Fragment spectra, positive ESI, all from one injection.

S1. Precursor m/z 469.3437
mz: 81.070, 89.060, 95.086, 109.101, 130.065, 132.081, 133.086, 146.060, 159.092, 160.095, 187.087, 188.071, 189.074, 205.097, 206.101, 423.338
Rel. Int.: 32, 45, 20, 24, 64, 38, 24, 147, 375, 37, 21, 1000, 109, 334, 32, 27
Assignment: The ion is C29H45N2O3+. Confidence 1.00. RT = 397 s.
Peaks: m/z 130.065 C9H8N+; m/z 146.060 C9H8NO+; m/z 159.092 C10H11N2+; m/z 188.071 C11H10NO2+; m/z 205.097 C11H13N2O2+

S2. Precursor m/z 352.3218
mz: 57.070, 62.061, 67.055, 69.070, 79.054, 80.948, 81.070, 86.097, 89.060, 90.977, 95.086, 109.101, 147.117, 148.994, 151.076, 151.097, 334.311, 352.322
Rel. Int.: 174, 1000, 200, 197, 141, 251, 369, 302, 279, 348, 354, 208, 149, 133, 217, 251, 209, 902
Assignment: N-acylethanolamine; NAE 20:2; C22H41NO2; [M+H]+. RT = 380 s.
Peaks: m/z 57.070 C4H9+; m/z 62.061 C2H8NO+; m/z 67.055 C5H7+; m/z 69.070 C5H9+; m/z 79.054 C6H7+; m/z 81.070 C6H9+; m/z 95.086 C7H11+; m/z 109.101 C8H13+; m/z 147.117 C11H15+; m/z 151.076 C9H11O2+; m/z 334.311 C22H40NO+ (loss of H2O); m/z 352.322 precursor

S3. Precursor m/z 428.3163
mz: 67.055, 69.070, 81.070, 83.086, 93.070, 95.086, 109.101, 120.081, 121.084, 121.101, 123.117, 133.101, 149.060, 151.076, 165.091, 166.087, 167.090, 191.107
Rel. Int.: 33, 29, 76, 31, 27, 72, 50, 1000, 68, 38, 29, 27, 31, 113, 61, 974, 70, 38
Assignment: Ion C27H42NO3+, likely [M+H]+ of C27H41NO3; structure open. Confidence 0.94. RT = 389 s.
Peaks: m/z 81.070 C6H9+; m/z 95.086 C7H11+; m/z 109.101 C8H13+; m/z 120.081 C8H10N+; m/z 151.076 C9H11O2+; m/z 165.091 C10H13O2+; m/z 166.087 C9H12NO2+

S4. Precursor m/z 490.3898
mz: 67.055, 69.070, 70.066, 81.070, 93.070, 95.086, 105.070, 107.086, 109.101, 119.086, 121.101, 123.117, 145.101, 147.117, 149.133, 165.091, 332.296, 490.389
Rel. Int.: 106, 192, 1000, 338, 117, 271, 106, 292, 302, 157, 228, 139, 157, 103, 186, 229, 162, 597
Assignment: Tentative composition C30H52NO4+. Confidence 0.77. RT = 388 s.
Peaks: m/z 67.055 C5H7+; m/z 69.070 C5H9+; m/z 70.066 C4H8N+; m/z 81.070 C6H9+; m/z 93.070 C7H9+; m/z 95.086 C7H11+; m/z 105.070 C8H9+; m/z 107.086 C8H11+; m/z 109.101 C8H13+; m/z 119.086 C9H11+; m/z 123.117 C9H15+; m/z 145.101 C11H13+; m/z 147.117 C11H15+; m/z 149.133 C11H17+; m/z 165.091 C10H13O2+; m/z 332.296 C22H38NO+; m/z 490.389 precursor
Possible structures for C30H48O4 [M+NH4]+ (probability): Salaspermic acid, CC1C2(O)CCC3C4(C)CCC5(C)C6CC(C)(C(=O)O)CCC6(C)CCC5(C)C4CCC13CO2: 7%; Corosolic acid, CC1CCC2(C(=O)O)CCC3(C)C(=CCC4C5(C)CC(O)C(O)C(C)(C)C5CCC43C)C2C1C: 4%; not listed: 89%

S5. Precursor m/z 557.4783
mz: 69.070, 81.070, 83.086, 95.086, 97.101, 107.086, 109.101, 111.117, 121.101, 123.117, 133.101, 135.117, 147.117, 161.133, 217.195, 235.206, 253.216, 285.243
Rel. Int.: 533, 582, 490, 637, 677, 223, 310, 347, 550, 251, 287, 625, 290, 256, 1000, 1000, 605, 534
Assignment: Formula C33H64O6 ([M+H]+), rings plus double bonds: 2. No structure assigned. RT = 431 s.
Peaks: m/z 69.070 C5H9+; m/z 81.070 C6H9+; m/z 83.086 C6H11+; m/z 95.086 C7H11+; m/z 97.101 C7H13+; m/z 107.086 C8H11+; m/z 109.101 C8H13+; m/z 111.117 C8H15+; m/z 123.117 C9H15+; m/z 135.117 C10H15+; m/z 147.117 C11H15+; m/z 161.133 C12H17+; m/z 217.195 C16H25+; m/z 235.206 C16H27O+; m/z 253.216 C16H29O2+; m/z 285.243 C17H33O3+

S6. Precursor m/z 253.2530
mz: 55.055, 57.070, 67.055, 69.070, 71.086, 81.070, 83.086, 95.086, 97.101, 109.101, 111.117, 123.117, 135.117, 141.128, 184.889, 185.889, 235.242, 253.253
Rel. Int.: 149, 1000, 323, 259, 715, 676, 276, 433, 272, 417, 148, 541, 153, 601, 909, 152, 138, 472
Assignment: The ion is C17H33O+. Confidence 1.00. RT = 405 s.
Peaks: m/z 55.055 C4H7+; m/z 57.070 C4H9+; m/z 67.055 C5H7+; m/z 69.070 C5H9+; m/z 71.086 C5H11+; m/z 81.070 C6H9+; m/z 83.086 C6H11+; m/z 95.086 C7H11+; m/z 97.101 C7H13+; m/z 109.101 C8H13+; m/z 111.117 C8H15+; m/z 123.117 C9H15+; m/z 135.117 C10H15+; m/z 141.128 C9H17O+; m/z 235.242 C17H31+ (loss of H2O); m/z 253.253 precursor

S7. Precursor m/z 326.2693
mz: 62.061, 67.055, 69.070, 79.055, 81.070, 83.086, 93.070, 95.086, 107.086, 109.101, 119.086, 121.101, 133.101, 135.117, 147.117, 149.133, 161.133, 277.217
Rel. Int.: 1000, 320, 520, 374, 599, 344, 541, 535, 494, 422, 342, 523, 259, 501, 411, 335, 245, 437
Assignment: The ion is C19H36NO3+. Confidence 0.96. RT = 377 s.
Peaks: m/z 62.061 C2H8NO+; m/z 67.055 C5H7+; m/z 69.070 C5H9+; m/z 79.055 C6H7+; m/z 81.070 C6H9+; m/z 83.086 C6H11+; m/z 93.070 C7H9+; m/z 95.086 C7H11+; m/z 107.086 C8H11+; m/z 109.101 C8H13+; m/z 119.086 C9H11+; m/z 135.117 C10H15+; m/z 147.117 C11H15+; m/z 149.133 C11H17+; m/z 161.133 C12H17+; m/z 277.217 C18H29O2+ (loss of CH7NO)

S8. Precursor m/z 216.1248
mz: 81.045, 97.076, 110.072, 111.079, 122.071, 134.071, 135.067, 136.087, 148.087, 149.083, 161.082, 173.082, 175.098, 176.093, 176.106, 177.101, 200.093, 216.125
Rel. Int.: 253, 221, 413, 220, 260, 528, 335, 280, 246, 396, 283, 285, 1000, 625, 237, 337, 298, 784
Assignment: Tentative composition C11H14N5+. Confidence 0.79. RT = 456 s.
Peaks: m/z 81.045 C4H5N2+; m/z 97.076 C5H9N2+; m/z 110.072 C5H8N3+; m/z 122.071 C6H8N3+ (loss of C5H6N2); m/z 134.071 C7H8N3+ (loss of C4H6N2); m/z 135.067 C6H7N4+ (loss of C5H7N); m/z 136.087 C7H10N3+ (loss of C4H4N2); m/z 148.087 C8H10N3+ (loss of C3H4N2); m/z 149.083 C7H9N4+ (loss of C4H5N); m/z 161.082 C8H9N4+ (loss of C3H5N); m/z 173.082 C9H9N4+ (loss of C2H5N); m/z 175.098 C9H11N4+ (loss of C2H3N); m/z 176.093 C8H10N5+ (loss of C3H4); m/z 176.106 C9H12N4+•; m/z 177.101 C8H11N5+•; m/z 200.093 C10H10N5+ (loss of CH4); m/z 216.125 precursor

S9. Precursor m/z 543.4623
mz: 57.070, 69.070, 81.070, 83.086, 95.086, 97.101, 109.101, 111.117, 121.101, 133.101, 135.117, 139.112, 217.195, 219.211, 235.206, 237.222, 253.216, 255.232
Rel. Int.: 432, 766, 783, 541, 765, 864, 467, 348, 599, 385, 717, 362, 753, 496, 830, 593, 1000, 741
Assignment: C32H63O6+ fits the precursor and fragments; [M+H]+ of C32H62O6. Structure not assigned. RT = 393 s.
Peaks: m/z 57.070 C4H9+; m/z 69.070 C5H9+; m/z 81.070 C6H9+; m/z 83.086 C6H11+; m/z 95.086 C7H11+; m/z 97.101 C7H13+; m/z 109.101 C8H13+; m/z 111.117 C8H15+; m/z 135.117 C10H15+; m/z 139.112 C9H15O+; m/z 217.195 C16H25+; m/z 219.211 C16H27+; m/z 235.206 C16H27O+; m/z 237.222 C16H29O+; m/z 253.216 C16H29O2+; m/z 255.232 C16H31O2+

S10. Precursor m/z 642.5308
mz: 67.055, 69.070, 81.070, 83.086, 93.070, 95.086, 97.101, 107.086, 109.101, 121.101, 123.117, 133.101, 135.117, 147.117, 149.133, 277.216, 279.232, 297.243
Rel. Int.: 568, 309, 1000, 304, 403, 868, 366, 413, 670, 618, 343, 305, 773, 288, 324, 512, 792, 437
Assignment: Tentative composition C37H72NO7+. Confidence 0.52. RT = 417 s.
Peaks: m/z 67.055 C5H7+; m/z 69.070 C5H9+; m/z 81.070 C6H9+; m/z 83.086 C6H11+; m/z 93.070 C7H9+; m/z 95.086 C7H11+; m/z 97.101 C7H13+; m/z 107.086 C8H11+; m/z 109.101 C8H13+; m/z 123.117 C9H15+; m/z 135.117 C10H15+; m/z 147.117 C11H15+; m/z 149.133 C11H17+; m/z 277.216 C18H29O2+; m/z 279.232 C18H31O2+; m/z 297.243 C18H33O3+

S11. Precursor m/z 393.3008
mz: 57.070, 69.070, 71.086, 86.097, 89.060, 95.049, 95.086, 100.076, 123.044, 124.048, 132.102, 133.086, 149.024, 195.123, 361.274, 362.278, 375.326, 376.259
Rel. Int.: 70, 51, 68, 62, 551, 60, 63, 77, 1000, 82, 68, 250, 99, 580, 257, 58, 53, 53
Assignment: Ion C24H41O4+, likely [M+H]+ of C24H40O4; structure open. Confidence 0.92. RT = 385 s.
Peaks: m/z 57.070 C4H9+; m/z 69.070 C5H9+; m/z 71.086 C5H11+; m/z 95.049 C6H7O+; m/z 95.086 C7H11+; m/z 123.044 C7H7O2+; m/z 149.024 C8H5O3+; m/z 361.274 C23H37O3+ (loss of CH4O)

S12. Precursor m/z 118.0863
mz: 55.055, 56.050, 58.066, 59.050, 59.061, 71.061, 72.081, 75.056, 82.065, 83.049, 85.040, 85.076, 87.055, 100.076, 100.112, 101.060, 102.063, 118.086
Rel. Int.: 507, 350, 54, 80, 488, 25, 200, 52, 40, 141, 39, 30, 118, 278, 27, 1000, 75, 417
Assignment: The ion is C5H12NO2+. Confidence 1.00. RT = 450 s.
Peaks: m/z 55.055 C4H7+ (loss of CH5NO2); m/z 56.050 C3H6N+ (loss of C2H6O2); m/z 58.066 C3H8N+ (loss of C2H4O2); m/z 59.050 C3H7O+ (loss of C2H5NO); m/z 72.081 C4H10N+ (loss of CH2O2); m/z 83.049 C5H7O+ (loss of H2O + NH3); m/z 100.076 C5H10NO+ (loss of H2O); m/z 101.060 C5H9O2+ (loss of NH3); m/z 118.086 precursor

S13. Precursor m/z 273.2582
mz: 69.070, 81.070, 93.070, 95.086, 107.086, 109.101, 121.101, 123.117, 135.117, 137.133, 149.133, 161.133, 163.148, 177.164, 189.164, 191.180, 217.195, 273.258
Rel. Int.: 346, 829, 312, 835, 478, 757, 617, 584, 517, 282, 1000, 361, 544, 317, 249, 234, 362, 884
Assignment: The ion is C20H33+. Confidence 1.00. RT = 400 s.
Peaks: m/z 69.070 C5H9+; m/z 81.070 C6H9+; m/z 93.070 C7H9+; m/z 95.086 C7H11+; m/z 107.086 C8H11+; m/z 109.101 C8H13+; m/z 123.117 C9H15+; m/z 135.117 C10H15+; m/z 137.133 C10H17+; m/z 149.133 C11H17+; m/z 161.133 C12H17+; m/z 163.148 C12H19+; m/z 177.164 C13H21+ (loss of C7H12); m/z 189.164 C14H21+ (loss of C6H12); m/z 191.180 C14H23+ (loss of C6H10); m/z 217.195 C16H25+ (loss of C4H8); m/z 273.258 precursor

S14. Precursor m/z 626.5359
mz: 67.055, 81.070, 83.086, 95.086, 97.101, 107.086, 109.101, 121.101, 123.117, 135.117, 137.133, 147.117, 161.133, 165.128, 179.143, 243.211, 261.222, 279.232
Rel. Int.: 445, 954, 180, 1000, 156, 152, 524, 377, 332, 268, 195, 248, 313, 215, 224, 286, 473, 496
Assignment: Ion C37H72NO6+, likely [M+NH4]+ of C37H68O6; structure open. Confidence 0.97. RT = 445 s.
Peaks: m/z 67.055 C5H7+; m/z 81.070 C6H9+; m/z 83.086 C6H11+; m/z 95.086 C7H11+; m/z 97.101 C7H13+; m/z 107.086 C8H11+; m/z 109.101 C8H13+; m/z 123.117 C9H15+; m/z 135.117 C10H15+; m/z 137.133 C10H17+; m/z 147.117 C11H15+; m/z 161.133 C12H17+; m/z 165.128 C11H17O+; m/z 179.143 C12H19O+; m/z 243.211 C18H27+; m/z 261.222 C18H29O+; m/z 279.232 C18H31O2+
Possible structures for C37H68O6 [M+NH4]+ (probability): CCCCCCC(O)CC=CCCCCCCCC(=O)OCOC(=O)CCCCCCCC=CCC(O)CCCCCC: 9%; CCCCCC=CCC(O)CCCCCCCCC(=O)OCOC(=O)CCCCCCCCC(O)CC=CCCCCC: 5%; not listed: 86%

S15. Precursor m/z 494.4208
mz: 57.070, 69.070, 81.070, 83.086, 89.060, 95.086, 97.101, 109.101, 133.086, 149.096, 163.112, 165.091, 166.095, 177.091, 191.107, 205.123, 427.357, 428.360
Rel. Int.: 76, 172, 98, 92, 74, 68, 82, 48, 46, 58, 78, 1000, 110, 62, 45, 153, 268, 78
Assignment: Ion C30H56NO4+, likely [M+NH4]+ of C30H52O4; structure open. Confidence 0.92. RT = 400 s.
Peaks: m/z 57.070 C4H9+; m/z 69.070 C5H9+; m/z 81.070 C6H9+; m/z 83.086 C6H11+; m/z 95.086 C7H11+; m/z 97.101 C7H13+; m/z 109.101 C8H13+; m/z 149.096 C10H13O+; m/z 163.112 C11H15O+; m/z 165.091 C10H13O2+; m/z 177.091 C11H13O2+; m/z 191.107 C12H15O2+; m/z 205.123 C13H17O2+; m/z 427.357 C29H47O2+ (loss of CH9NO2)

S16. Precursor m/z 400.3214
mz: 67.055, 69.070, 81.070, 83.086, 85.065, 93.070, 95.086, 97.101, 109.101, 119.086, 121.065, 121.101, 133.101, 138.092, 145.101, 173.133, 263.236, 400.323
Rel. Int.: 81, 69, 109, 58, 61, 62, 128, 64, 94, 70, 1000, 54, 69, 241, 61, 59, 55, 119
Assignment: [M+H]+ of C26H41NO2. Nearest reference: FA 18:2 amide of tyramine; the fit is partial. RT = 378 s.
Peaks: m/z 67.055 C5H7+; m/z 69.070 C5H9+; m/z 81.070 C6H9+; m/z 83.086 C6H11+; m/z 93.070 C7H9+; m/z 95.086 C7H11+; m/z 97.101 C7H13+; m/z 109.101 C8H13+; m/z 119.086 C9H11+; m/z 121.065 C8H9O+; m/z 138.092 C8H12NO+; m/z 145.101 C11H13+; m/z 400.323 precursor

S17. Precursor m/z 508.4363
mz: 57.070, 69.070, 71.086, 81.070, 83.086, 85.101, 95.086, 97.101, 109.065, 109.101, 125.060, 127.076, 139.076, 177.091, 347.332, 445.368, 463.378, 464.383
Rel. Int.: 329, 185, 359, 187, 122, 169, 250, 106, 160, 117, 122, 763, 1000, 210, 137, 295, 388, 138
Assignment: The ion is C31H58NO4+. Confidence 0.98. RT = 448 s.
Peaks: m/z 57.070 C4H9+; m/z 69.070 C5H9+; m/z 71.086 C5H11+; m/z 81.070 C6H9+; m/z 83.086 C6H11+; m/z 85.101 C6H13+; m/z 95.086 C7H11+; m/z 97.101 C7H13+; m/z 109.065 C7H9O+; m/z 109.101 C8H13+; m/z 125.060 C7H9O2+; m/z 127.076 C7H11O2+; m/z 139.076 C8H11O2+; m/z 177.091 C11H13O2+; m/z 347.332 C24H43O+; m/z 445.368 C29H49O3+ (loss of C2H9NO); m/z 463.378 C29H51O4+ (loss of C2H7N)

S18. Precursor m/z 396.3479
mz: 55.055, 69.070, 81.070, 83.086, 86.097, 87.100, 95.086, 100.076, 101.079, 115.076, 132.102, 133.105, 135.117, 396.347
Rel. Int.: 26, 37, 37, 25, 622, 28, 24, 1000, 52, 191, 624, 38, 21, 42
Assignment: The ion is C24H46NO3+. Likely class: Carboxylic acids and derivatives. Confidence 1.00. RT = 410 s.
Peaks: m/z 86.097 C5H12N+; m/z 100.076 C5H10NO+; m/z 115.076 C6H11O2+; m/z 132.102 C6H14NO2+; m/z 396.347 precursor

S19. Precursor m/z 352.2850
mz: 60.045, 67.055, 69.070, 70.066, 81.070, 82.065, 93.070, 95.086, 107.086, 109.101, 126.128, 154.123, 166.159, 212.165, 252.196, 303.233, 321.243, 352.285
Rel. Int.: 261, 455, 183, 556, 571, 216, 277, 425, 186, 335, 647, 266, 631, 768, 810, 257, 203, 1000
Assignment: The ion is C21H38NO3+. Confidence 0.98. RT = 435 s.
Peaks: m/z 60.045 C2H6NO+; m/z 67.055 C5H7+; m/z 69.070 C5H9+; m/z 70.066 C4H8N+; m/z 81.070 C6H9+; m/z 82.065 C5H8N+; m/z 93.070 C7H9+; m/z 95.086 C7H11+; m/z 107.086 C8H11+; m/z 109.101 C8H13+; m/z 126.128 C8H16N+; m/z 154.123 C9H16NO+; m/z 166.159 C11H20N+; m/z 212.165 C12H22NO2+; m/z 252.196 C15H26NO2+; m/z 303.233 C20H31O2+ (loss of CH7NO); m/z 321.243 C20H33O3+ (loss of CH5N); m/z 352.285 precursor

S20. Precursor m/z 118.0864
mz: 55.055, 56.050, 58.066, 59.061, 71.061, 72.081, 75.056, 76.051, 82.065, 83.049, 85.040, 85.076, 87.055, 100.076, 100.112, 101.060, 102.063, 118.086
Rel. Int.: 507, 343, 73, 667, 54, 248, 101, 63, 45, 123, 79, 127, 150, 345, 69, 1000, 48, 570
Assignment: The ion is C5H12NO2+. Confidence 1.00. RT = 473 s.
Peaks: m/z 55.055 C4H7+ (loss of CH5NO2); m/z 56.050 C3H6N+ (loss of C2H6O2); m/z 58.066 C3H8N+ (loss of C2H4O2); m/z 72.081 C4H10N+ (loss of CH2O2); m/z 82.065 C5H8N+ (loss of 2 H2O); m/z 83.049 C5H7O+ (loss of H2O + NH3); m/z 100.076 C5H10NO+ (loss of H2O); m/z 101.060 C5H9O2+ (loss of NH3); m/z 118.086 precursor

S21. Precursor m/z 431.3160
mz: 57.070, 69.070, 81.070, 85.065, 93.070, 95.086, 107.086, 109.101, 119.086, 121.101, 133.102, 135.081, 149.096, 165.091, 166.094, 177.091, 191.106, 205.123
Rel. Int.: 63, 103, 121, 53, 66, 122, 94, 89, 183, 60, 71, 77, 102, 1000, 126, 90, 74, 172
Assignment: The ion is C27H43O4+. Possibly formed in the source. Confidence 0.99. RT = 395 s.
Peaks: m/z 57.070 C4H9+; m/z 69.070 C5H9+; m/z 81.070 C6H9+; m/z 85.065 C5H9O+; m/z 93.070 C7H9+; m/z 95.086 C7H11+; m/z 107.086 C8H11+; m/z 109.101 C8H13+; m/z 119.086 C9H11+; m/z 135.081 C9H11O+; m/z 149.096 C10H13O+; m/z 165.091 C10H13O2+; m/z 177.091 C11H13O2+; m/z 191.106 C12H15O2+; m/z 205.123 C13H17O2+

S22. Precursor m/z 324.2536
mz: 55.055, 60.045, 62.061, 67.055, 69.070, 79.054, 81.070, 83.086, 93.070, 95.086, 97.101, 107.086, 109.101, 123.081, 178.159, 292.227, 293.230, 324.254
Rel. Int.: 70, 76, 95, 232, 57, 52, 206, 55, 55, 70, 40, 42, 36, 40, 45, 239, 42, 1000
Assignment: The ion is C19H34NO3+. Confidence 0.99. RT = 436 s.
Peaks: m/z 55.055 C4H7+; m/z 60.045 C2H6NO+; m/z 62.061 C2H8NO+; m/z 67.055 C5H7+; m/z 69.070 C5H9+; m/z 79.054 C6H7+; m/z 81.070 C6H9+; m/z 83.086 C6H11+; m/z 93.070 C7H9+; m/z 95.086 C7H11+; m/z 97.101 C7H13+; m/z 107.086 C8H11+; m/z 109.101 C8H13+; m/z 123.081 C8H11O+; m/z 178.159 C12H20N+; m/z 292.227 C18H30NO2+ (loss of CH4O); m/z 324.254 precursor

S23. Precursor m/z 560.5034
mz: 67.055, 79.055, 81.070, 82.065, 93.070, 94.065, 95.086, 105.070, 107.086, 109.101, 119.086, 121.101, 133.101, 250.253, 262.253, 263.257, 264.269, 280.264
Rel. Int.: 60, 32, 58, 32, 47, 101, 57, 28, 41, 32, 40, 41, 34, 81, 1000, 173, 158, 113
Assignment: Ion C36H66NO3+, likely [M+H]+ of C36H65NO3; structure open. Confidence 0.91. RT = 478 s.
Peaks: m/z 67.055 C5H7+; m/z 81.070 C6H9+; m/z 93.070 C7H9+; m/z 94.065 C6H8N+; m/z 95.086 C7H11+; m/z 107.086 C8H11+; m/z 250.253 C17H32N+; m/z 262.253 C18H32N+; m/z 264.269 C18H34N+; m/z 280.264 C18H34NO+

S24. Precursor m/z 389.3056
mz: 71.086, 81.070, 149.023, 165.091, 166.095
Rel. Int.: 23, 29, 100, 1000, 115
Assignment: Ion C25H41O3+, likely [M+H]+ of C25H40O3; structure open. Confidence 0.90. RT = 394 s.
Peaks: m/z 149.023 C8H5O3+; m/z 165.091 C10H13O2+
Possible structures for C25H40O3 [M+H]+ (probability): CC(=O)C(C)CCCC(C)CCCC1(C)CCc2c(C)c(O)c(C)c(C)c2O1: 45%; CCCCCCCCCCC1(C)CCc2c(C)c(OC(C)=O)c(C)c(C)c2O1: 4%; Cc1c(C)c2c(c(C)c1O)CCC(C)(CCCC(C)CCCC(C)CC=O)O2 (in silico): 3%; not listed: 48%

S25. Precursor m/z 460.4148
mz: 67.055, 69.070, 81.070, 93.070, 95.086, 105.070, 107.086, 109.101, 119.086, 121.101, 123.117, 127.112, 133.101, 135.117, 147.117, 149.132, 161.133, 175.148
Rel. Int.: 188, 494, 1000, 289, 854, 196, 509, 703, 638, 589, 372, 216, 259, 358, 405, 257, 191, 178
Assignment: Ion C30H54NO2+, likely [M+NH4]+ of C30H50O2; structure open. Likely class: Prenol lipids. Confidence 0.95. RT = 442 s.
Peaks: m/z 67.055 C5H7+; m/z 69.070 C5H9+; m/z 81.070 C6H9+; m/z 93.070 C7H9+; m/z 95.086 C7H11+; m/z 105.070 C8H9+; m/z 107.086 C8H11+; m/z 109.101 C8H13+; m/z 119.086 C9H11+; m/z 123.117 C9H15+; m/z 127.112 C8H15O+; m/z 135.117 C10H15+; m/z 147.117 C11H15+; m/z 149.132 C11H17+; m/z 161.133 C12H17+; m/z 175.148 C13H19+
Possible structures for C30H50O2 [M+NH4]+ (probability): diepoxysqualene, CC(=CCCC=C(C)CCC=C(C)CCC1OC1(C)C)CCC=C(C)CCC1OC1(C)C: 20%; CC(=CCCC=C(C)CCC1OC1(C)C)CCC=C(C)CCC=C(C)CCC1OC1(C)C: 3%; not listed: 77%

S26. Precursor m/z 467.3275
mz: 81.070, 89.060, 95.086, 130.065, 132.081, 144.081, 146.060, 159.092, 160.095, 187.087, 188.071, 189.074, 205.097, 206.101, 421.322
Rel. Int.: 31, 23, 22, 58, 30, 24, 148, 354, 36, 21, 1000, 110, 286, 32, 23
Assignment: The ion is C29H43N2O3+. Confidence 1.00. RT = 377 s.
Peaks: m/z 130.065 C9H8N+; m/z 146.060 C9H8NO+; m/z 159.092 C10H11N2+; m/z 188.071 C11H10NO2+; m/z 205.097 C11H13N2O2+

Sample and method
Species: Mus musculus
Instrument: Q Exactive
Method: C18 positive mode DDA Q Exactive
Material: feces
Project: Maternal Infant Mouse Antibiotics
